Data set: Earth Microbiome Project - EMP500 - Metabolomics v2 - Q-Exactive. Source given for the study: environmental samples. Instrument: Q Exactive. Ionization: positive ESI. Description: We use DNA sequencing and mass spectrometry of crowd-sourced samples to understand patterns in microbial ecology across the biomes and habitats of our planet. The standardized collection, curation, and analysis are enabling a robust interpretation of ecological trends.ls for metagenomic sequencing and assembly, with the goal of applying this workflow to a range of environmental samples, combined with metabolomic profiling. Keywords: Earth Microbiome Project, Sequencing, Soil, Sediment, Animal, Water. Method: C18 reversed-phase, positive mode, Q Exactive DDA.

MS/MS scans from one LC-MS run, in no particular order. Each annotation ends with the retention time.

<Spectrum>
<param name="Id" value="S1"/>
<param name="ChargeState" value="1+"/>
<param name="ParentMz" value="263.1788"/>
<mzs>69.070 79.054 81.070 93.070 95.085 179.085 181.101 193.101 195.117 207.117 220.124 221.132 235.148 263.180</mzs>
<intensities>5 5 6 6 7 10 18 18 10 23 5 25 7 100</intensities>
<assignment>"C5H9+" "C6H7+" "C6H9+" "C7H9+" "C7H11+" "C14H11+ (loss of C6H12)" "C14H13+ (loss of C6H10)" "C15H13+ (loss of C5H10)" "C15H15+ (loss of C5H8)" "C16H15+ (loss of C4H8)" "C17H16+•" "C17H17+ (loss of C3H6)" "C18H19+ (loss of C2H4)" "C20H23+ (precursor)"</assignment>
</Spectrum>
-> Tentative composition C20H23+. Observed at 4.55 min.

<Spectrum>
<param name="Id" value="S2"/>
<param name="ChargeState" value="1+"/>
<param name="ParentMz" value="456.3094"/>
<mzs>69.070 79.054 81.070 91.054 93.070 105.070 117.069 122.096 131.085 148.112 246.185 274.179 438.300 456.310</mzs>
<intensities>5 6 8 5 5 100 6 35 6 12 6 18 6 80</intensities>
<assignment>"C5H9+" "C6H7+" "C6H9+" "C7H7+" "C7H9+" "C8H9+" "C9H9+" "C8H12N+" "C10H11+" "C10H14N+" "C16H24NO+" "C17H24NO2+" "C28H40NO3+ (loss of H2O)" "C28H42NO4+ (precursor)"</assignment>
</Spectrum>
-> Formula only (level 4): ion C28H42NO4+; adduct uncertain. Observed at 4.69 min.

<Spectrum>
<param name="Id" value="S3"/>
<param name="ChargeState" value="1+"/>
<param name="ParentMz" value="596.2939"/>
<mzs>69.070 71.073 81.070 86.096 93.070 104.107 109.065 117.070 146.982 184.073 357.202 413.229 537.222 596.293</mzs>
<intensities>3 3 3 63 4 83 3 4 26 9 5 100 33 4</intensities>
<assignment>"" "" "" "C5H12N+" "" "C5H14NO+" "" "" "C2H5NaO4P+" "" "" "" "C25H39NaO9P+ (loss of C3H9N)" "C28H48NNaO9P+ (precursor)"</assignment>
</Spectrum>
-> Ion C28H48NNaO9P+, likely [M+Na]+ of C28H48NO9P; structure open. Likely class: Glycerophospholipids. Observed at 4.51 min.

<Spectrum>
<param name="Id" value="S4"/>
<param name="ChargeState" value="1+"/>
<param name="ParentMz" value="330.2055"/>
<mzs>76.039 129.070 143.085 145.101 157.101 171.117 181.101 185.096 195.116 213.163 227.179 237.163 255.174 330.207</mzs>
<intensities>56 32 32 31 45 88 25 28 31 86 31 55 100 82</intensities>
<assignment>"C2H6NO2+" "C10H9+" "C11H11+" "C11H13+" "C12H13+" "C13H15+" "C14H13+" "C13H13O+" "C15H15+" "C16H21+" "C17H23+" "C18H21+ (loss of C2H7NO3)" "C18H23O+ (loss of C2H5NO2)" "C20H28NO3+ (precursor)"</assignment>
</Spectrum>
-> Tentative composition C20H28NO3+. Observed at 4.70 min.

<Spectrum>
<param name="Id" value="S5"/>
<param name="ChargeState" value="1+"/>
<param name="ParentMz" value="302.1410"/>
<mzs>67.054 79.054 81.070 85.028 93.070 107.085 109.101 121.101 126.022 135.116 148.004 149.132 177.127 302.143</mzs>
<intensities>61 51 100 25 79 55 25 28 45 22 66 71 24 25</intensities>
<assignment>"C5H7+" "C6H7+" "C6H9+" "C4H5O2+" "C7H9+" "C8H11+" "C8H13+" "C9H13+" "C2H8NO3S+" "C10H15+" "" "C11H17+" "C12H17O+" "C14H24NO4S+ (precursor)"</assignment>
</Spectrum>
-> Ion formula C14H24NO4S+; adduct and structure open. Observed at 4.32 min.

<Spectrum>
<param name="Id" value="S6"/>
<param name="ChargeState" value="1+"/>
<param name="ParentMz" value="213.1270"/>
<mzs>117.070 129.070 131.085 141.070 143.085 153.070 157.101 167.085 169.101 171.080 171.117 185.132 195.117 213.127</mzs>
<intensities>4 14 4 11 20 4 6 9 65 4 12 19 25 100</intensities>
<assignment>"C9H9+ (loss of C6H8O)" "C10H9+ (loss of C5H8O)" "C10H11+ (loss of C5H6O)" "C11H9+ (loss of C4H8O)" "C11H11+ (loss of C4H6O)" "C12H9+ (loss of C3H8O)" "C12H13+ (loss of C3H4O)" "C13H11+ (loss of C2H6O)" "C13H13+ (loss of C2H4O)" "C12H11O+ (loss of C3H6)" "C13H15+ (loss of C2H2O)" "C14H17+ (loss of CO)" "C15H15+ (loss of H2O)" "C15H17O+ (precursor)"</assignment>
</Spectrum>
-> Ion formula C15H17O+; adduct and structure open. Observed at 5.07 min.

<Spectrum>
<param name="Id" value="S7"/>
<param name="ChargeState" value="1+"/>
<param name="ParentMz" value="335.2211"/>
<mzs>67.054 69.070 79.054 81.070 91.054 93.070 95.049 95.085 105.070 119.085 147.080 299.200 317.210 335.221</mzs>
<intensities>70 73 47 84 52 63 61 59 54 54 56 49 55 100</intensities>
<assignment>"C5H7+" "C5H9+" "C6H7+" "C6H9+" "C7H7+" "C7H9+" "C6H7O+" "C7H11+" "C8H9+" "C9H11+" "C10H11O+" "" "C20H29O3+ (loss of H2O)" "C20H31O4+ (precursor)"</assignment>
</Spectrum>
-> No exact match. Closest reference: FA 18:3;O2 ([M+H-H2O]+ 293.2111), shifted by +42.0106 (+C2H2O). That gives C20H31O4+. The formula is firmer than the structure. Observed at 4.31 min.

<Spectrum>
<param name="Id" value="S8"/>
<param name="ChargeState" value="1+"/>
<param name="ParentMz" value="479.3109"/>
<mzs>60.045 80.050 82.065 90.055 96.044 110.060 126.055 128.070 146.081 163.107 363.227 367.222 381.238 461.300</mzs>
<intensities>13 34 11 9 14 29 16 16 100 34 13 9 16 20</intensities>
<assignment>"C2H6NO+" "C5H6N+" "C5H8N+" "C3H8NO2+" "C5H6NO+" "C6H8NO+" "C6H8NO2+" "C6H10NO2+" "C6H12NO3+" "C6H15N2O3+" "C20H31N2O4+" "C19H31N2O5+" "C20H33N2O5+ (loss of C6H10O)" "C26H41N2O5+ (loss of H2O)"</assignment>
</Spectrum>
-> Ion formula C26H43N2O6+; adduct and structure open. Observed at 4.33 min.

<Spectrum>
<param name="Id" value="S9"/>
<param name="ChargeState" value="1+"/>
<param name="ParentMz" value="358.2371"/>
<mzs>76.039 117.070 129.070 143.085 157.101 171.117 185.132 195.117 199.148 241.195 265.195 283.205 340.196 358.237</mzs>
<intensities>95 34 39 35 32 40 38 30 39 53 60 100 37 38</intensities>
<assignment>"C2H6NO2+" "C9H9+" "C10H9+" "C11H11+" "C12H13+" "C13H15+" "C14H17+" "C15H15+" "C15H19+" "C18H25+" "C20H25+ (loss of C2H7NO3)" "C20H27O+ (loss of C2H5NO2)" "" "C22H32NO3+ (precursor)"</assignment>
</Spectrum>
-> Tentative composition C22H32NO3+. Likely class: Carboxylic acids and derivatives. Observed at 5.30 min.

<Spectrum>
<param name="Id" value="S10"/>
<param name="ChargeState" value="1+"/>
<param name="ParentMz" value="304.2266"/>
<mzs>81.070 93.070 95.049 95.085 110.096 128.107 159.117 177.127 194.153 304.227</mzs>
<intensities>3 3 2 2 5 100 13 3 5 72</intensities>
<assignment>"" "" "" "" "C7H12N+" "C7H14NO+" "C12H15+" "" "C12H20NO+" "C19H30NO2+ (precursor)"</assignment>
</Spectrum>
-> Ion formula C19H30NO2+; adduct and structure open. Observed at 4.15 min.

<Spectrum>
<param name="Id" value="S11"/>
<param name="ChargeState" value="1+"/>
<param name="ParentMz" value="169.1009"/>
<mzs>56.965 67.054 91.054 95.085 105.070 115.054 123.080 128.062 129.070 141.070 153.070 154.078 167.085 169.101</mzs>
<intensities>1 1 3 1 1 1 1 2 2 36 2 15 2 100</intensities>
<assignment>"" "" "C7H7+ (loss of C6H6)" "" "" "" "" "" "C10H9+ (loss of C3H4)" "C11H9+ (loss of C2H4)" "C12H9+ (loss of CH4)" "C12H10+•" "" "C13H13+ (precursor)"</assignment>
</Spectrum>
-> Ion formula C13H13+; adduct and structure open. Observed at 5.01 min.

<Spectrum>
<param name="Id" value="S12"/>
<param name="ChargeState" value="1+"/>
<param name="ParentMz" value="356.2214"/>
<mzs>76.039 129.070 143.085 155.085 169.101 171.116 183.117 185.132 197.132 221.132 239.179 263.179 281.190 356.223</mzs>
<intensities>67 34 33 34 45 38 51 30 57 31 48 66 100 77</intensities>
<assignment>"C2H6NO2+" "C10H9+" "C11H11+" "C12H11+" "C13H13+" "C13H15+" "C14H15+" "C14H17+" "C15H17+" "C17H17+" "C18H23+" "C20H23+ (loss of C2H7NO3)" "C20H25O+ (loss of C2H5NO2)" "C22H30NO3+ (precursor)"</assignment>
</Spectrum>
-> Tentative composition C22H30NO3+. Observed at 4.91 min.

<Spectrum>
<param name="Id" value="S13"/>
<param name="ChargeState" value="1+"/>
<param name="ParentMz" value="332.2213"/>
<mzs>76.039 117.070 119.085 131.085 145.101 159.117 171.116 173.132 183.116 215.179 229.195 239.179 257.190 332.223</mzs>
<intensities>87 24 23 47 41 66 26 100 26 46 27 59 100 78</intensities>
<assignment>"C2H6NO2+" "C9H9+" "C9H11+" "C10H11+" "C11H13+" "C12H15+" "C13H15+" "C13H17+" "C14H15+" "C16H23+" "C17H25+" "C18H23+ (loss of C2H7NO3)" "C18H25O+ (loss of C2H5NO2)" "C20H30NO3+ (precursor)"</assignment>
</Spectrum>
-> Ion formula C20H30NO3+; adduct and structure open. Likely class: Carboxylic acids and derivatives. Observed at 5.21 min.

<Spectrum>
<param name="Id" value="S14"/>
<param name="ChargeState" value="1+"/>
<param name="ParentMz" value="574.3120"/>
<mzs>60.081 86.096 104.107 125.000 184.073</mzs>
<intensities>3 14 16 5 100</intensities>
<assignment>"" "C5H12N+" "C5H14NO+" "C2H6O4P+" "C5H15NO4P+"</assignment>
</Spectrum>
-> Ion formula C28H49NO9P+; adduct and structure open. Observed at 4.51 min.

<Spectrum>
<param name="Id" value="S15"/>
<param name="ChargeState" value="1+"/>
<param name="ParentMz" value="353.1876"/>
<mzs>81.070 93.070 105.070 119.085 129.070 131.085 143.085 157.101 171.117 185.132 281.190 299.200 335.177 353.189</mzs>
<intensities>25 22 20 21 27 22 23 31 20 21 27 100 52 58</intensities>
<assignment>"C6H9+" "C7H9+" "C8H9+" "C9H11+" "C10H9+" "C10H11+" "C11H11+" "C12H13+" "C13H15+" "C14H17+" "C20H25O+ (loss of H5ClO2)" "C20H27O2+ (loss of H3ClO)" "C20H28ClO2+ (loss of H2O)" "C20H30ClO3+ (precursor)"</assignment>
</Spectrum>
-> The ion is best explained as C20H30ClO3+. Observed at 5.43 min.

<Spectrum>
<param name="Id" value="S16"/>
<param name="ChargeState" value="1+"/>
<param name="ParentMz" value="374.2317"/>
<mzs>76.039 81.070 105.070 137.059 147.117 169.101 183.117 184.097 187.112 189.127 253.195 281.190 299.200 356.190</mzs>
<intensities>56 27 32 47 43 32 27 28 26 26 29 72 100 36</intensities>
<assignment>"C2H6NO2+" "C6H9+" "C8H9+" "C8H9O2+" "C11H15+" "C13H13+" "C14H15+" "C9H14NO3+" "C13H15O+" "C13H17O+" "C19H25+" "C20H25O+ (loss of C2H7NO3)" "C20H27O2+ (loss of C2H5NO2)" ""</assignment>
</Spectrum>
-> Ion formula C22H32NO4+; adduct and structure open. Likely class: Carboxylic acids and derivatives. Observed at 4.56 min.

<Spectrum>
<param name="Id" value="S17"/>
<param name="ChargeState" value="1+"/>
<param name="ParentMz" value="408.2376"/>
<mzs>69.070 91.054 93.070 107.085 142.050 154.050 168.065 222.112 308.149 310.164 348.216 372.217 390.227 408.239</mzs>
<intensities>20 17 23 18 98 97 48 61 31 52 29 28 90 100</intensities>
<assignment>"C5H9+" "C7H7+" "C7H9+" "C8H11+" "C6H8NO3+" "C7H8NO3+" "C8H10NO3+" "C12H16NO3+" "C16H22NO5+" "C16H24NO5+ (loss of C6H10O)" "C20H30NO4+ (loss of C2H4O2)" "C22H30NO4+ (loss of 2 H2O)" "C22H32NO5+ (loss of H2O)" "C22H34NO6+ (precursor)"</assignment>
</Spectrum>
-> Ion formula C22H34NO6+; adduct and structure open. Observed at 4.74 min.

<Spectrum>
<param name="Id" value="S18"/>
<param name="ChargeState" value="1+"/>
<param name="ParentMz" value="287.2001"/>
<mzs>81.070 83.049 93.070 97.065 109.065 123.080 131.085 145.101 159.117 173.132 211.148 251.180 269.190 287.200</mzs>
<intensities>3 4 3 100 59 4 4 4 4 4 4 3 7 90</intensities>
<assignment>"C6H9+" "C5H7O+" "C7H9+" "C6H9O+" "C7H9O+" "C8H11O+" "C10H11+" "C11H13+" "C12H15+" "C13H17+" "C16H19+ (loss of C3H8O2)" "C19H23+ (loss of 2 H2O)" "C19H25O+ (loss of H2O)" "C19H27O2+ (precursor)"</assignment>
</Spectrum>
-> C19H26O2, seen as [M+H]+. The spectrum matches 4-Androstene-3,17-dione, CC12CCC3C(CCC4=CC(=O)CCC43C)C1CCC2=O (MSI level 2). The isomer Androst-5-ene-3,17-dione (CC12CCC3C(CC=C4CC(=O)CCC43C)C1CCC2=O) fits about as well. Class: Lipids and lipid-like molecules > Steroids and steroid derivatives. Observed at 5.11 min.

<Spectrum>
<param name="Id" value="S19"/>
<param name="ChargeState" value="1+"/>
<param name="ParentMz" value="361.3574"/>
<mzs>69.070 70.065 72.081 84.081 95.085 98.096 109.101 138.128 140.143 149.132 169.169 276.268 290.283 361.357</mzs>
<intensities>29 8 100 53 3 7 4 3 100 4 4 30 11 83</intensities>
<assignment>"C5H9+" "C4H8N+" "C4H10N+" "C5H10N+" "" "C6H12N+" "" "" "C9H18N+" "" "C10H21N2+" "C19H34N+ (loss of C5H11N)" "C20H36N+ (loss of C4H9N)" "C24H45N2+ (precursor)"</assignment>
</Spectrum>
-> Ion C24H45N2+, likely [M+H]+ of C24H44N2; structure open. Observed at 4.35 min.

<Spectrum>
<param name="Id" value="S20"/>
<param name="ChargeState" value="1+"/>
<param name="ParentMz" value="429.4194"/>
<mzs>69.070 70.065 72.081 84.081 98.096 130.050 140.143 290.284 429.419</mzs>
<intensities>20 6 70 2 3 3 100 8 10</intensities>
<assignment>"C5H9+" "C4H8N+" "C4H10N+" "" "" "" "C9H18N+" "C20H36N+" "C29H53N2+ (precursor)"</assignment>
</Spectrum>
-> Ion C29H53N2+, likely [M+H]+ of C29H52N2; structure open. Observed at 5.16 min.
Ranked candidates for C29H52N2 [M+H]+: CC(C)=CCNCCCCN(CC=C(C)C)CC1C(C)=CCC2C(C)(C)CCCC12C 0.56; other 0.44

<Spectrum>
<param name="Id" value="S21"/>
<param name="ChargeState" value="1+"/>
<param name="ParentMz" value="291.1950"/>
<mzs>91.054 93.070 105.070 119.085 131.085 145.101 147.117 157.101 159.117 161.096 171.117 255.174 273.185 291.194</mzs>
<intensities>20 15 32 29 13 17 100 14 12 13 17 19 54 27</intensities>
<assignment>"C7H7+" "C7H9+" "C8H9+" "C9H11+" "C10H11+" "C11H13+" "C11H15+" "C12H13+" "C12H15+" "C11H13O+" "C13H15+" "C18H23O+ (loss of 2 H2O)" "C18H25O2+ (loss of H2O)" "C18H27O3+ (precursor)"</assignment>
</Spectrum>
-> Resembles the [M+H-2H2O]+ spectrum of Carboprost (CCCCCC(C)(O)C=CC1C(O)CC(O)C1CC=CCCCC(=O)O, m/z 333.2424); the precursor differs by -C3H6. That gives C18H27O3+. Treat the relationship as a lead only. Observed at 4.61 min.

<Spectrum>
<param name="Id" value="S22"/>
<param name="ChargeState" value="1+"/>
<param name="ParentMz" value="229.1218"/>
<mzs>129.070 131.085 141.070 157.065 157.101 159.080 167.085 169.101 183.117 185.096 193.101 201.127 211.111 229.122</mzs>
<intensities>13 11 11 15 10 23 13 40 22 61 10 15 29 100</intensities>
<assignment>"C10H9+" "C10H11+ (loss of C5H6O2)" "C11H9+ (loss of C4H8O2)" "C11H9O+ (loss of C4H8O)" "C12H13+ (loss of C3H4O2)" "C11H11O+ (loss of C4H6O)" "C13H11+ (loss of C2H6O2)" "C13H13+ (loss of C2H4O2)" "C14H15+ (loss of CH2O2)" "C13H13O+ (loss of C2H4O)" "C15H13+ (loss of 2 H2O)" "C14H17O+ (loss of CO)" "C15H15O+ (loss of H2O)" "C15H17O2+ (precursor)"</assignment>
</Spectrum>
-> Ion formula C15H17O2+; adduct and structure open. Observed at 4.49 min.

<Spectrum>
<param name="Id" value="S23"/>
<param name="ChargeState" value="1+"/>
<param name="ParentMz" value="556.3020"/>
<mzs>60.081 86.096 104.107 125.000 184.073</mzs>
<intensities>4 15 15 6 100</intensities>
<assignment>"" "C5H12N+" "C5H14NO+" "C2H6O4P+" "C5H15NO4P+"</assignment>
</Spectrum>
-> Ion formula C28H47NO8P+; adduct and structure open. Likely class: Glycerophospholipids. Observed at 4.15 min.

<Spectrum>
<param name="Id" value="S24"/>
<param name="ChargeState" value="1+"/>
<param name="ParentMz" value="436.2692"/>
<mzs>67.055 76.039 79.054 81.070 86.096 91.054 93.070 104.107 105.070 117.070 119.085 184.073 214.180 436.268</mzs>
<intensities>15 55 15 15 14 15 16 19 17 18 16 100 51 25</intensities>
<assignment>"C5H7+" "" "C6H7+" "C6H9+" "" "C7H7+" "C7H9+" "" "C8H9+" "C9H9+" "C9H11+" "C9H12O4+•" "C12H24NO2+" "C24H38NO6+ (precursor)"</assignment>
</Spectrum>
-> Formula only (level 4): ion C24H38NO6+; adduct uncertain. Observed at 4.29 min.

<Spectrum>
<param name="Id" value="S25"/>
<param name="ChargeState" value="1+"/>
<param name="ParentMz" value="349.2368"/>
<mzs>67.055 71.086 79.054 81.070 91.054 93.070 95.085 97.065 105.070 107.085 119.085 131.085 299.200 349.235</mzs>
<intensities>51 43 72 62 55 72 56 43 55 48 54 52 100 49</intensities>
<assignment>"C5H7+" "C5H11+" "C6H7+" "C6H9+" "C7H7+" "C7H9+" "C7H11+" "C6H9O+" "C8H9+" "C8H11+" "C9H11+" "C10H11+" "" "C21H33O4+ (precursor)"</assignment>
</Spectrum>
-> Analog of 7-hydroxy-1,4a-dimethyl-9-oxo-7-propan-2-yl-2,3,4,4b,5,6,10,10a-octahydrophenanthrene-1-carboxylic acid (CC(C)C1(O)C=C2C(=O)CC3C(C)(C(=O)O)CCCC3(C)C2CC1); mass difference +14.0157, +CH2. Formula C21H32O4, [M+H]+. Treat the relationship as a lead only. Observed at 5.04 min.

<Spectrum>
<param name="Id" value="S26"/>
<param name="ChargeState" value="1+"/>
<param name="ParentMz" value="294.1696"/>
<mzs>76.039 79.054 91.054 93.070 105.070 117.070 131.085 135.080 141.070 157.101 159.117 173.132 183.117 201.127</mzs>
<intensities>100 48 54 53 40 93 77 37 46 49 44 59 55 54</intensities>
<assignment>"C2H6NO2+" "C6H7+" "C7H7+" "C7H9+" "C8H9+" "C9H9+" "C10H11+" "C9H11O+" "C11H9+" "C12H13+" "C12H15+" "C13H17+" "C14H15+" "C14H17O+ (loss of C2H7NO3)"</assignment>
</Spectrum>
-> Ion formula C16H24NO4+; adduct and structure open. Likely class: Carboxylic acids and derivatives. Observed at 5.08 min.

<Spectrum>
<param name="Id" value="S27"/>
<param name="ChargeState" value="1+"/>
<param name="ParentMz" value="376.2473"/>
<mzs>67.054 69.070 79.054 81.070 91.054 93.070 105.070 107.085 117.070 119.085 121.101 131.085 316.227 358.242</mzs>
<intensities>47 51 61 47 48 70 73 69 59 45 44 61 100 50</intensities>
<assignment>"C5H7+" "C5H9+" "C6H7+" "C6H9+" "C7H7+" "C7H9+" "C8H9+" "C8H11+" "C9H9+" "C9H11+" "C9H13+" "C10H11+" "C20H30NO2+ (loss of C2H4O2)" ""</assignment>
</Spectrum>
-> Ion formula C22H34NO4+; adduct and structure open. Observed at 4.67 min.
